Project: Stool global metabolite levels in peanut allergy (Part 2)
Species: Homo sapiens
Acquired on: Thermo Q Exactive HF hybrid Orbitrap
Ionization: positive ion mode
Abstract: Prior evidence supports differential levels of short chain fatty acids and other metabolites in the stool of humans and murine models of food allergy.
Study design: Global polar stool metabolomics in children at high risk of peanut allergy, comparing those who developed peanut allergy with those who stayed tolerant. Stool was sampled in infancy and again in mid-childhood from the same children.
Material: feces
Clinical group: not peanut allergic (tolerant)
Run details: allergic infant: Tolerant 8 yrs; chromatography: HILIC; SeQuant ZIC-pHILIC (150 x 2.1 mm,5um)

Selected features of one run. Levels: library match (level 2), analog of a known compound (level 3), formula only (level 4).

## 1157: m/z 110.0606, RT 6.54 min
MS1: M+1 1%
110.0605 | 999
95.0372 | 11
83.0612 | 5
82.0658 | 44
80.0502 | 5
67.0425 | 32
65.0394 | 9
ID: Ion C6H8NO+, likely [M+H]+ of C6H7NO; structure open. Likely class: Pyridines and derivatives. Estimated probability 0.94.
Candidates for C6H7NO [M+H]+, with the chance of each: 3-Hydroxy-2-methylpyridine, Cc1ncccc1O, p=0.14; 6-Methyl-3-hydroxypyridine, Cc1ccc(O)cn1, p=0.04; none of these, p=0.82

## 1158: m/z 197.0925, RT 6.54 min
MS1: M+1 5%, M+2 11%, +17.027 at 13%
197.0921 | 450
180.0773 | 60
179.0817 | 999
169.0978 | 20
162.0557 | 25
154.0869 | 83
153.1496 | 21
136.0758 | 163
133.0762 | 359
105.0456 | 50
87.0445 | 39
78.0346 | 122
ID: The ion is C9H13N2O3+. Estimated probability 0.98.
Candidates for C9H12N2O3 [M+H]+, with the chance of each: 4-(1H-pyrrole-2-carbonylamino)butanoic acid, O=C(O)CCCNC(=O)c1ccc[nH]1, p=0.18; none of these, p=0.82

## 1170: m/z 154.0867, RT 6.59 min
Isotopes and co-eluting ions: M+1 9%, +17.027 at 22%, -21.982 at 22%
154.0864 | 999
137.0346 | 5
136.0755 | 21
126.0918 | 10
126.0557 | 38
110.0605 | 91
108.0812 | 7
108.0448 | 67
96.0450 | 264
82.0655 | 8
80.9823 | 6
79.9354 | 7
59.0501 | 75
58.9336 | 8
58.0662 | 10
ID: The ion is C8H12NO2+. Estimated probability 1.00.

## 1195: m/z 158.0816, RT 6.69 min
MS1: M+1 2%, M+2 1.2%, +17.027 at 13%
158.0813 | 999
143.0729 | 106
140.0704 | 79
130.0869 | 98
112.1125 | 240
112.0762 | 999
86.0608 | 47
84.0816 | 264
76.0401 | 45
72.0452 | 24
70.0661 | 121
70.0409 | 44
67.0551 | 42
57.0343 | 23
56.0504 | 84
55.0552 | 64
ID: The ion is C7H12NO3+. Estimated probability 1.00.

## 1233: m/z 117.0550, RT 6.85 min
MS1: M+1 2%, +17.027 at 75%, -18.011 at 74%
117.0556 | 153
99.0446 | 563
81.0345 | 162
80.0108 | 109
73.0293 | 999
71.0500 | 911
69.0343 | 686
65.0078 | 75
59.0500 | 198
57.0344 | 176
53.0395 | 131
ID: The ion is C5H9O3+. Estimated probability 1.00.

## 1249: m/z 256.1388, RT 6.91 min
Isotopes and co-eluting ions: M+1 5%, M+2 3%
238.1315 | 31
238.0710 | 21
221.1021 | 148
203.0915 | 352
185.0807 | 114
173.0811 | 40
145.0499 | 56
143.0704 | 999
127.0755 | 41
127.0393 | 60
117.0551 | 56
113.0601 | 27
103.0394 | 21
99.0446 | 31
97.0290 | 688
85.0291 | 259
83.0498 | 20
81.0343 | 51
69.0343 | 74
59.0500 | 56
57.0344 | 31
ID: The ion is C9H22NO7+. Estimated probability 0.99.

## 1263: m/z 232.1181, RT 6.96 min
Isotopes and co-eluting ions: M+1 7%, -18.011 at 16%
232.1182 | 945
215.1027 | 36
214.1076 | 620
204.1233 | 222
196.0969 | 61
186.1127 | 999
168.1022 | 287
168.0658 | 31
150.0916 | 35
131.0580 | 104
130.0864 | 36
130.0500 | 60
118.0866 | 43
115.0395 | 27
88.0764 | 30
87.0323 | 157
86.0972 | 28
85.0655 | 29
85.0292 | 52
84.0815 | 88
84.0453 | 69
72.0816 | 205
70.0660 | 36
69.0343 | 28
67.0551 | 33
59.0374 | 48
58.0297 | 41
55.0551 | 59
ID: The ion is C10H18NO5+. Likely class: Carboxylic acids and derivatives. Estimated probability 1.00.
Candidates for C10H19NO6 [M+H-H2O]+, with the chance of each: CC(C)C(NCC(=O)C(O)C(O)CO)C(=O)O, p=0.34; CC(C)C(NCC1(O)OCC(O)C1O)C(=O)O (in silico), p=0.03; none of these, p=0.63

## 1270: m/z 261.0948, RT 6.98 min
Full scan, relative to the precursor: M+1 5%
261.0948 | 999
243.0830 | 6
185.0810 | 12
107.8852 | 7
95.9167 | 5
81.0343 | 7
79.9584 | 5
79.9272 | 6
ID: Ion C9H18NaO7+, likely [M+Na]+ of C9H18O7; structure open. This ion alone may not settle the call. Estimated probability 0.92.

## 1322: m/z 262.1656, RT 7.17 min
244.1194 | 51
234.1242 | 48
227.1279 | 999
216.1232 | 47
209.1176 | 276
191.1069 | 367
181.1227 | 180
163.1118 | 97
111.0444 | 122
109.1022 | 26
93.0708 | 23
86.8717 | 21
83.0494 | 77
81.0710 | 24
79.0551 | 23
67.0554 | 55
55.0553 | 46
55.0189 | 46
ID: Ion C12H24NO5+, likely [M+NH4]+ of C12H20O5; structure open. Estimated probability 0.95.
Candidates for C12H20O5 [M+NH4]+, with the chance of each: 4-Oxododecanedioic acid, O=C(O)CCCCCCCC(=O)CCC(=O)O, p=0.30; 6-Oxododecanedioic acid, O=C(O)CCCCCC(=O)CCCCC(=O)O, p=0.04; none of these, p=0.66

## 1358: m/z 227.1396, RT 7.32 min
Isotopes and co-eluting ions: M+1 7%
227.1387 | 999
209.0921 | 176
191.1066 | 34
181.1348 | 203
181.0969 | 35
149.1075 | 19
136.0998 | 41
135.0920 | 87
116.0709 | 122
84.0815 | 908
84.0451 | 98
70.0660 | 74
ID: Ion C11H19N2O3+, likely [M+H]+ of C11H18N2O3; structure open. Likely class: Carboxylic acids and derivatives. Estimated probability 0.94.
Candidates for C11H18N2O3 [M+H]+, with the chance of each: 1-(piperidine-2-carbonyl)pyrrolidine-2-carboxylic acid, O=C(O)C1CCCN1C(=O)C1CCCCN1, p=0.45; CC1CCNC1C(=O)N1CCCC1C(=O)O, p=0.04; none of these, p=0.51

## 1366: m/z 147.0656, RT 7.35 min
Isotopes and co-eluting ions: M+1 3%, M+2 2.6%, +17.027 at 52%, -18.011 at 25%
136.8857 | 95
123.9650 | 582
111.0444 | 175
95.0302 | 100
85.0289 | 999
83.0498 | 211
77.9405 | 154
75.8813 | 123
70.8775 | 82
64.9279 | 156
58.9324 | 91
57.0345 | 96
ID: The ion is C6H11O4+. Estimated probability 0.91.

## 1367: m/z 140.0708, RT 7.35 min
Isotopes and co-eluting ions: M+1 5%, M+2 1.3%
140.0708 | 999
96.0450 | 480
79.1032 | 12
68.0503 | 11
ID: The ion is C7H10NO2+. Estimated probability 0.99.

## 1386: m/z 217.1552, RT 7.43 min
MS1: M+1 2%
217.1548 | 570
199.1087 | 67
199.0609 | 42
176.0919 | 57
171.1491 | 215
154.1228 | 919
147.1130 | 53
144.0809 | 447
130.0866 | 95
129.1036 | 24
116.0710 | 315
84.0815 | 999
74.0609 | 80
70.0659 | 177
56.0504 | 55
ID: Ion C10H21N2O3+, likely [M+H]+ of C10H20N2O3; structure open. Likely class: Carboxylic acids and derivatives. Estimated probability 0.95.

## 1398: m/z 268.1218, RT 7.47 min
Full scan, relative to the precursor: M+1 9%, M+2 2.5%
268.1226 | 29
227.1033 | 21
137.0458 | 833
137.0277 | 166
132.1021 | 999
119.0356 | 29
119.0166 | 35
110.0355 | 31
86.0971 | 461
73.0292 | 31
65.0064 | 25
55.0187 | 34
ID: No confident match or formula.

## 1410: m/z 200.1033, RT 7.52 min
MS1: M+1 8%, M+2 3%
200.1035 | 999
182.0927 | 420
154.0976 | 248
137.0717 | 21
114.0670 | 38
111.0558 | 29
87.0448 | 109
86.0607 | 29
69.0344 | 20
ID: Ion C8H14N3O3+, likely [M+H]+ of C8H13N3O3; structure open. Estimated probability 0.97.
Candidates for C8H13N3O3 [M+H]+, with the chance of each: 4-(2-imino-3-methyl-5-oxoimidazolidin-1-yl)butanoic acid, CN1CC(=O)N(CCCC(=O)O)C1=N, p=0.20; CN1CC(=O)NC1=NCCCC(=O)O (in silico), p=0.03; none of these, p=0.77

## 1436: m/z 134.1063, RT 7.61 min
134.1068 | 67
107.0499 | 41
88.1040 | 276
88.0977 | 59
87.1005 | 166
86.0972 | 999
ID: No confident match or formula.

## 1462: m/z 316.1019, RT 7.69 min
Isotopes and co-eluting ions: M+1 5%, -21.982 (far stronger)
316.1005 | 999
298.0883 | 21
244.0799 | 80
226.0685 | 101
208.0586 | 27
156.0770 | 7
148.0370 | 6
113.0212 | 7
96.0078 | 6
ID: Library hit: N-Acetylmuramic Acid; C11H19NO8; [M+Na]+; CC(=O)NC1C(O)OC(CO)C(O)C1OC(C)C(=O)O. No standard was run, so an isomer is possible.

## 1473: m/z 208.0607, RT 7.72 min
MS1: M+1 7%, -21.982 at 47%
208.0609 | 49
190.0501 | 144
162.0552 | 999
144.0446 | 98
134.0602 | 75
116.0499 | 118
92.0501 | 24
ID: The ion is C10H10NO4+. Estimated probability 1.00.

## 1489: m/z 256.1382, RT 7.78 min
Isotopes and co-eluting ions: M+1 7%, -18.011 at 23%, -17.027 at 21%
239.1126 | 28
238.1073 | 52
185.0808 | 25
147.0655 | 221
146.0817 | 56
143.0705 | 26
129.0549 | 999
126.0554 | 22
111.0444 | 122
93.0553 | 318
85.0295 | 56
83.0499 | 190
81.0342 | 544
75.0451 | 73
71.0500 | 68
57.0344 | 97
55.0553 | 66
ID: Ion C9H22NO7+, likely [M+NH4]+ of C9H18O7; structure open. Estimated probability 0.99.

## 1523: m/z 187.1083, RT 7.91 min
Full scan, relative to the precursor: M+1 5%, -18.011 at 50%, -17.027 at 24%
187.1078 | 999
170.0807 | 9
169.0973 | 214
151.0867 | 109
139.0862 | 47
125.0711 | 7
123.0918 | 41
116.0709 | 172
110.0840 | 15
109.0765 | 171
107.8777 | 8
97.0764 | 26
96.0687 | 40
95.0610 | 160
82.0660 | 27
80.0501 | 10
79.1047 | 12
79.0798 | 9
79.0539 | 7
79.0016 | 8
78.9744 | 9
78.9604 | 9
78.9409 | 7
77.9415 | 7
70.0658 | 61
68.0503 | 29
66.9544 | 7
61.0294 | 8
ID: Ion C8H15N2O3+, likely [M+H]+ of C8H14N2O3; structure open. Estimated probability 0.72.
Candidates for C8H14N2O3 [M+H]+, with the chance of each: Cn1cncc1CC(O)C(O)CO (in silico), p=0.08; 4-(1,2-dihydropyrazin-3-yl)butane-1,2,3-triol, OCC(O)C(O)CC1=NC=CNC1, p=0.03; none of these, p=0.89

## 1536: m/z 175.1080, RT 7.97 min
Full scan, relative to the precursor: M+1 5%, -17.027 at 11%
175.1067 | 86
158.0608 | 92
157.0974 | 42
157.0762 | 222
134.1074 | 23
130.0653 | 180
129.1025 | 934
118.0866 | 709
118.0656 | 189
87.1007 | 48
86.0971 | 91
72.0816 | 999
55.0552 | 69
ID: C7H14N2O3, seen as [M+H]+. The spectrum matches Gly-Val, NCC(O)=NC(C(=O)O)C(C)C (MSI level 2). Could also be CC(CC(N)=O)NC(C)C(=O)O.

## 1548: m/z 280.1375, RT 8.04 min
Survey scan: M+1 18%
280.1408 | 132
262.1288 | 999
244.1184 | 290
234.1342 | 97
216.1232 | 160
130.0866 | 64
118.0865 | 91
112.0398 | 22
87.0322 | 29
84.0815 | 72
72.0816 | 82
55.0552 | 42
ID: Ion C11H22NO7+, likely [M+H]+ of C11H21NO7; structure open. Likely class: Carboxylic acids and derivatives. Estimated probability 0.98.
Candidates for C11H21NO7 [M+H]+, with the chance of each: N-(1-Deoxy-1-fructosyl)valine, CC(C)C(NCC1(O)OC(CO)C(O)C1O)C(=O)O, p=0.15; CC(C)C(NCC(=O)C(O)C(O)C(O)CO)C(=O)O, p=0.08; N-(1-deoxy-fructopyranos-1-yl)-valine betaine, CC(C)C(NCC1(O)OCC(O)C(O)C1O)C(=O)O, p=0.07; none of these, p=0.70
